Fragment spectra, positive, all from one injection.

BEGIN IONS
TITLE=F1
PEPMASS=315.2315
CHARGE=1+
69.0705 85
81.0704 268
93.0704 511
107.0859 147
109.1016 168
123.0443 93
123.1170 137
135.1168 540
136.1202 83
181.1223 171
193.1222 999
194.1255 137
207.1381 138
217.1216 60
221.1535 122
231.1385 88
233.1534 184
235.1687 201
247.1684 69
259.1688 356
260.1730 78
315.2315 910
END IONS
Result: Likely formula C21H30O2 ([M+H]+, ion C21H31O2+). RT 1.5 min.
Peak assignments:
- 69.0705 C5H9+
- 81.0704 C6H9+
- 93.0704 C7H9+
- 107.0859 C8H11+
- 109.1016 C8H13+
- 123.0443 C7H7O2+
- 123.1170 C9H15+
- 135.1168 C10H15+
- 181.1223 C11H17O2+
- 193.1222 C12H17O2+
- 207.1381 C13H19O2+
- 217.1216 C14H17O2+ (loss of C7H14)
- 221.1535 C14H21O2+ (loss of C7H10)
- 231.1385 C15H19O2+ (loss of C6H12)
- 233.1534 C15H21O2+ (loss of C6H10)
- 235.1687 C15H23O2+ (loss of C6H8)
- 247.1684 C16H23O2+ (loss of C5H8)
- 259.1688 C17H23O2+ (loss of C4H8)
- 315.2315 C21H31O2+ precursor
Possible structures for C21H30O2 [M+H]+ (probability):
- delta9-Tetrahydrocannabinol, CCCCCc1cc(O)c2c(c1)OC(C)(C)C1CCC(C)=CC21 21%
- Cannabidiol, C=C(C)C1CCC(C)=CC1c1c(O)cc(CCCCC)cc1O 19%
- Isotetrahydrocannabinol, C=C(C)C1CCC2(C)CC1c1c(O)cc(CCCCC)cc1O2 4%
- C=C(C)C1CCC=C(C)C1c1c(O)cc(CCCCC)cc1O 4%
- CC=CC1CCC(C)=CC1c1c(O)cc(CCCCC)cc1O 4%
- something else 48%

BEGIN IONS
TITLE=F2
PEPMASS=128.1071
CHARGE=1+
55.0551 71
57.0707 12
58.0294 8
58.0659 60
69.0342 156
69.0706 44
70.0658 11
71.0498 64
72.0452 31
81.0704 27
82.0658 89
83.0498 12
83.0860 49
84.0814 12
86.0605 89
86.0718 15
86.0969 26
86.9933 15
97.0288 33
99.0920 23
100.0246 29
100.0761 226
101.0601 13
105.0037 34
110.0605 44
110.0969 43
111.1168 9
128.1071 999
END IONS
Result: Ion formula C7H14NO+; adduct and structure open. RT 1.6 min.
Peak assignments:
- 55.0551 C4H7+ (loss of C3H7NO)
- 57.0707 C4H9+ (loss of C3H5NO)
- 58.0659 C3H8N+ (loss of C4H6O)
- 69.0342 C4H5O+ (loss of C3H9N)
- 69.0706 C5H9+ (loss of C2H5NO)
- 70.0658 C4H8N+ (loss of C3H6O)
- 71.0498 C4H7O+ (loss of C3H7N)
- 72.0452 C3H6NO+ (loss of C4H8)
- 81.0704 C6H9+ (loss of CH5NO)
- 82.0658 C5H8N+ (loss of C2H6O)
- 83.0498 C5H7O+ (loss of C2H7N)
- 83.0860 C6H11+ (loss of CH3NO)
- 84.0814 C5H10N+ (loss of C2H4O)
- 86.0605 C4H8NO+ (loss of C3H6)
- 86.0969 C5H12N+ (loss of C2H2O)
- 100.0761 C5H10NO+ (loss of C2H4)
- 110.0969 C7H12N+ (loss of H2O)
- 128.1071 C7H14NO+ precursor

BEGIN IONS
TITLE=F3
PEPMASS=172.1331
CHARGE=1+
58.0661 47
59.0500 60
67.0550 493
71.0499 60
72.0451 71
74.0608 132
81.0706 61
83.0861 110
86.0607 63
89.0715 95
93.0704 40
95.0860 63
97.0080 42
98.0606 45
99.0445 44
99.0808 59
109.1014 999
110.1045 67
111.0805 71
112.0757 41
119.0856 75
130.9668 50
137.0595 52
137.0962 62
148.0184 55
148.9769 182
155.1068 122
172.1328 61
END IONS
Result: Likely formula C9H14O2 ([M+NH4]+, ion C9H18NO2+). RT 1.6 min.
Peak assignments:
- 59.0500 C3H7O+
- 67.0550 C5H7+
- 71.0499 C4H7O+
- 81.0706 C6H9+ (loss of C3H9NO2)
- 83.0861 C6H11+ (loss of C3H7NO2)
- 95.0860 C7H11+ (loss of C2H7NO2)
- 99.0445 C5H7O2+ (loss of C4H11N)
- 99.0808 C6H11O+ (loss of C3H7NO)
- 109.1014 C8H13+ (loss of CH5NO2)
- 111.0805 C7H11O+ (loss of C2H7NO)
- 119.0856 C9H11+ (loss of 2 H2O + NH3)
- 137.0962 C9H13O+ (loss of H2O + NH3)
- 155.1068 C9H15O2+ (loss of NH3)
- 172.1328 C9H18NO2+ precursor

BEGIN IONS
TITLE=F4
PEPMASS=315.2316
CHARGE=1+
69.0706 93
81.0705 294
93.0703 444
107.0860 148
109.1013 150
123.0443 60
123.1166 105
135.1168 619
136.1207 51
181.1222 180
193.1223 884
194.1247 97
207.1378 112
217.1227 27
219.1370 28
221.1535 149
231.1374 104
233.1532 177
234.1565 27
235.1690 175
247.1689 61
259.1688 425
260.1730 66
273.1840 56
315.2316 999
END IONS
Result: Likely formula C21H30O2 ([M+H]+, ion C21H31O2+). RT 1.6 min.
Peak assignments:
- 69.0706 C5H9+
- 81.0705 C6H9+
- 93.0703 C7H9+
- 107.0860 C8H11+
- 109.1013 C8H13+
- 123.0443 C7H7O2+
- 123.1166 C9H15+
- 135.1168 C10H15+
- 181.1222 C11H17O2+
- 193.1223 C12H17O2+
- 207.1378 C13H19O2+
- 221.1535 C14H21O2+ (loss of C7H10)
- 231.1374 C15H19O2+ (loss of C6H12)
- 233.1532 C15H21O2+ (loss of C6H10)
- 235.1690 C15H23O2+ (loss of C6H8)
- 247.1689 C16H23O2+ (loss of C5H8)
- 259.1688 C17H23O2+ (loss of C4H8)
- 273.1840 C18H25O2+ (loss of C3H6)
- 315.2316 C21H31O2+ precursor
Possible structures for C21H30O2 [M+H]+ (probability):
- delta9-Tetrahydrocannabinol, CCCCCc1cc(O)c2c(c1)OC(C)(C)C1CCC(C)=CC21 21%
- Cannabidiol, C=C(C)C1CCC(C)=CC1c1c(O)cc(CCCCC)cc1O 19%
- Isotetrahydrocannabinol, C=C(C)C1CCC2(C)CC1c1c(O)cc(CCCCC)cc1O2 4%
- C=C(C)C1CCC=C(C)C1c1c(O)cc(CCCCC)cc1O 4%
- CC=CC1CCC(C)=CC1c1c(O)cc(CCCCC)cc1O 4%
- something else 48%

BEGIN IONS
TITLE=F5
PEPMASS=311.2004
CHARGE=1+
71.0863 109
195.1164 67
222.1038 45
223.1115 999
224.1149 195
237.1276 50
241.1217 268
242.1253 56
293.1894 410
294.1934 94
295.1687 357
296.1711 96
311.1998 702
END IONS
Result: [M+H]+ of C21H26O2: Cannabinol, CCCCCc1cc(O)c2c(c1)OC(C)(C)c1ccc(C)cc1-2, or an isomer much like it. Class: Benzopyrans. RT 1.6 min.
Peak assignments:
- 71.0863 C5H11+
- 195.1164 C15H15+
- 223.1115 C16H15O+ (loss of C5H12O)
- 237.1276 C17H17O+ (loss of C4H10O)
- 241.1217 C16H17O2+ (loss of C5H10)
- 293.1894 C21H25O+ (loss of H2O)
- 295.1687 C20H23O2+ (loss of CH4)
- 311.1998 C21H27O2+ precursor
Possible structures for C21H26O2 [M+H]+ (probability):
- Cannabinol, CCCCCc1cc(O)c2c(c1)OC(C)(C)c1ccc(C)cc1-2 36%
- Cannabinodiol, C=C(C)c1ccc(C)cc1-c1c(O)cc(CCCCC)cc1O 5%
- 6,6,10-trimethyl-3-pentylbenzo[c]chromen-1-ol, CCCCCc1cc(O)c2c(c1)OC(C)(C)c1cccc(C)c1-2 4%
- something else 55%

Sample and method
Species named by the depositors: Water
Sample: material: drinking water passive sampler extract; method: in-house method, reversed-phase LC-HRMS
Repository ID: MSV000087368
